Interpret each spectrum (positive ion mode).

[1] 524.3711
57.0701 <38>
60.0809 <159> [C3H10N+]
71.0729 <46>
86.0963 <458> [C5H12N+]
98.9840 <21>
104.1069 <999> [C5H14NO+]
124.9997 <224> [C2H6O4P+]
184.0731 <910> [C5H15NO4P+]
506.3597 <92> [C26H53NO6P+ (loss of H2O)]
524.3701 <420> [C26H55NO7P+ (precursor)]
Assignment: LPC 18:0, C26H54NO7P, [M+H]+; lysophosphatidylcholine by its class-specific fragments. Observed at 8.3 min.

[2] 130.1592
57.0701 <65> [C4H9+ (loss of C4H11N)]
74.0237 <41>
74.0964 <86> [C4H12N+ (loss of C4H8)]
77.9986 <54>
84.0807 <31>
85.0647 <11>
86.0963 <24> [C5H12N+ (loss of C3H8)]
87.0040 <234>
88.1120 <490> [C5H14N+ (loss of C3H6)]
113.9636 <46>
130.1590 <999> [C8H20N+ (precursor)]
Assignment: Composition C8H20N+; not identified further. Class: Organonitrogen compounds. Estimated probability 1.00. Observed at 8.3 min.

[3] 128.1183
58.0653 <32>
59.0605 <52> [C2H7N2+ (loss of C4H7N)]
70.0651 <327> [C4H8N+ (loss of C2H6N2)]
82.0650 <61> [C5H8N+ (loss of CH6N2)]
85.0759 <216> [C4H9N2+ (loss of C2H5N)]
86.0598 <27>
111.0916 <999> [C6H11N2+ (loss of NH3)]
128.1180 <130> [C6H14N3+ (precursor)]
Assignment: C6H14N3+; most likely C6H13N3 as [M+H]+. No structure assigned. Estimated probability 0.91. Observed at 8.4 min.
Possible structures for C6H13N3 [M+H]+ (probability): 2-(2-methyl-4,5-dihydroimidazol-1-yl)ethanamine, CC1=NCCN1CCN 23% | (2-methyl-1,4,5,6-tetrahydropyrimidin-6-yl)methanamine, CC1=NCCC(CN)N1 6% | 2,6-dimethyl-1,4,5,6-tetrahydropyrimidin-4-amine, CC1=NC(N)CC(C)N1 4% | not listed 67%

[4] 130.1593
57.0701 <83> [C4H9+ (loss of C4H11N)]
74.0236 <45>
74.0964 <77> [C4H12N+ (loss of C4H8)]
77.9987 <49>
84.0807 <25>
86.0965 <19>
87.0041 <243>
88.1121 <534> [C5H14N+ (loss of C3H6)]
96.0093 <15>
113.9637 <45>
130.1591 <999> [C8H20N+ (precursor)]
Assignment: Composition C8H20N+; not identified further. Class: Organonitrogen compounds. Estimated probability 1.00. Observed at 8.4 min.

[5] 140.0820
55.0293 <52> [C2H3N2+ (loss of C4H7NO)]
57.9349 <93>
58.0290 <316> [C2H4NO+ (loss of C4H6N2)]
58.0653 <581> [C3H8N+ (loss of C3H2N2O)]
69.0699 <63> [C5H9+ (loss of CHN3O)]
70.0651 <180> [C4H8N+ (loss of C2H2N2O)]
71.0603 <49> [C3H7N2+ (loss of C3H3NO)]
71.9451 <34>
72.0443 <32>
72.0806 <113> [C4H10N+ (loss of C2N2O)]
83.0602 <236> [C4H7N2+ (loss of C2H3NO)]
95.0606 <40> [C5H7N2+ (loss of CH3NO)]
97.0757 <56> [C5H9N2+ (loss of HNCO)]
98.0712 <999> [C4H8N3+ (loss of C2H2O)]
99.0551 <340> [C4H7N2O+ (loss of C2H3N)]
99.0917 <43>
116.9717 <367>
120.1256 <38>
122.0714 <483> [C6H8N3+ (loss of H2O)]
123.0918 <84>
140.0817 <588> [C6H10N3O+ (precursor)]
Assignment: Composition C6H10N3O+; not identified further. Estimated probability 1.00. Observed at 8.4 min.

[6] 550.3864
60.0809 <160> [C3H10N+]
65.9680 <36>
81.0698 <59> [C6H9+]
86.0963 <552> [C5H12N+]
96.9495 <41>
98.9842 <83> [H4O4P+]
104.1069 <999> [C5H14NO+]
124.9993 <243> [C2H6O4P+]
184.0733 <781> [C5H15NO4P+]
418.2890 <48>
550.3856 <320> [C28H57NO7P+ (precursor)]
Assignment: Fragments are those of a lysophosphatidylcholine. Mass fits LPC 20:1, C28H56NO7P, as [M+H]+. Observed at 8.4 min.

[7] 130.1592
55.0544 <48> [C4H7+ (loss of C4H13N)]
57.0701 <73> [C4H9+ (loss of C4H11N)]
59.0606 <98>
70.0651 <48>
71.0605 <11>
72.0443 <75>
72.0807 <469> [C4H10N+ (loss of C4H10)]
74.0236 <75>
74.0963 <101> [C4H12N+ (loss of C4H8)]
77.9986 <48>
84.0806 <48>
85.0759 <127>
86.0962 <28> [C5H12N+ (loss of C3H8)]
87.0040 <235>
87.0916 <88>
88.1120 <519> [C5H14N+ (loss of C3H6)]
96.0092 <23>
113.0708 <119>
113.1071 <36>
113.9636 <46>
130.1590 <999> [C8H20N+ (precursor)]
Assignment: Composition C8H20N+; not identified further. Class: Organonitrogen compounds. Estimated probability 0.96. Observed at 8.4 min.

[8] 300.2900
57.0702 <126> [C4H9+]
62.0602 <999> [C2H8NO+]
71.0856 <40> [C5H11+]
93.0697 <55> [C7H9+]
283.2633 <113> [C18H35O2+ (loss of NH3)]
300.2900 <213> [C18H38NO2+ (precursor)]
Assignment: N-acylethanolamine; NAE 16:0; C18H37NO2; [M+H]+. Observed at 8.4 min.

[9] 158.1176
55.0544 <22>
56.0497 <450> [C3H6N+]
69.0698 <213> [C5H9+ (loss of C3H7NO2)]
70.0651 <94> [C4H8N+ (loss of C4H8O2)]
83.0854 <25>
86.0963 <421> [C5H12N+ (loss of C3H4O2)]
102.0549 <235> [C4H8NO2+ (loss of C4H8)]
102.0912 <23>
112.1120 <999> [C7H14N+ (loss of CH2O2)]
130.1224 <64> [C7H16NO+ (loss of CO)]
158.1174 <143> [C8H16NO2+ (precursor)]
Assignment: C8H16NO2+; most likely C8H15NO2 as [M+H]+. No structure assigned. Class: Carboxylic acids and derivatives. Estimated probability 0.87. Observed at 8.4 min.
Possible structures for C8H15NO2 [M+H]+ (probability): 2-(ethenylamino)-4-methylpentanoic acid, C=CNC(CC(C)C)C(=O)O 13% | 2-methyl-4-(2-methylpropyl)-1,3-oxazolidin-5-one, CC(C)CC1NC(C)OC1=O 4% | not listed 83%

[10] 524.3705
57.0700 <47> [C4H9+]
60.0810 <126> [C3H10N+]
65.9552 <42>
67.0541 <43> [C5H7+]
69.0699 <64> [C5H9+]
81.0700 <105> [C6H9+]
86.0964 <429> [C5H12N+]
95.0852 <69> [C7H11+]
104.1070 <999> [C5H14NO+]
124.9999 <221> [C2H6O4P+]
128.9070 <45>
149.0954 <74> [C10H13O+]
165.0910 <151> [C10H13O2+]
179.0698 <252> [C10H11O3+]
184.0735 <900> [C5H15NO4P+]
292.3260 <53>
338.1016 <43>
382.6902 <45>
425.3415 <66>
443.3511 <72>
450.7887 <53>
456.8323 <60>
506.3592 <142> [C26H53NO6P+ (loss of H2O)]
524.3705 <460> [C26H55NO7P+ (precursor)]
Assignment: [M+H]+ of LPC 18:0, C26H54NO7P (rule-based lipid annotation). Observed at 8.4 min.

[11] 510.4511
69.0700 <25>
81.0698 <55> [C6H9+]
93.0700 <28>
95.0855 <58> [C7H11+]
107.0851 <31>
121.1012 <39>
123.1158 <32>
128.1268 <26>
149.0959 <999> [C10H13O+]
339.2896 <107> [C21H39O3+]
373.3098 <125>
429.3706 <78> [C29H49O2+ (loss of C2H11NO2)]
Assignment: Tentative composition C31H60NO4+. Estimated probability 0.70. Observed at 8.3 min.

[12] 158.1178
55.0545 <24>
56.0498 <497> [C3H6N+]
69.0700 <228> [C5H9+ (loss of C3H7NO2)]
70.0652 <89> [C4H8N+ (loss of C4H8O2)]
83.0856 <23>
86.0964 <428> [C5H12N+ (loss of C3H4O2)]
102.0551 <247> [C4H8NO2+ (loss of C4H8)]
102.0914 <22>
112.1121 <999> [C7H14N+ (loss of CH2O2)]
130.1229 <77> [C7H16NO+ (loss of CO)]
158.1176 <156> [C8H16NO2+ (precursor)]
Assignment: C8H16NO2+; most likely C8H15NO2 as [M+H]+. No structure assigned. Class: Carboxylic acids and derivatives. Estimated probability 0.87. Observed at 8.4 min.
Possible structures for C8H15NO2 [M+H]+ (probability): 2-(ethenylamino)-4-methylpentanoic acid, C=CNC(CC(C)C)C(=O)O 13% | 2-methyl-4-(2-methylpropyl)-1,3-oxazolidin-5-one, CC(C)CC1NC(C)OC1=O 4% | not listed 83%

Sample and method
Species: Mus musculus
MS platform: Q Exactive
Dataset: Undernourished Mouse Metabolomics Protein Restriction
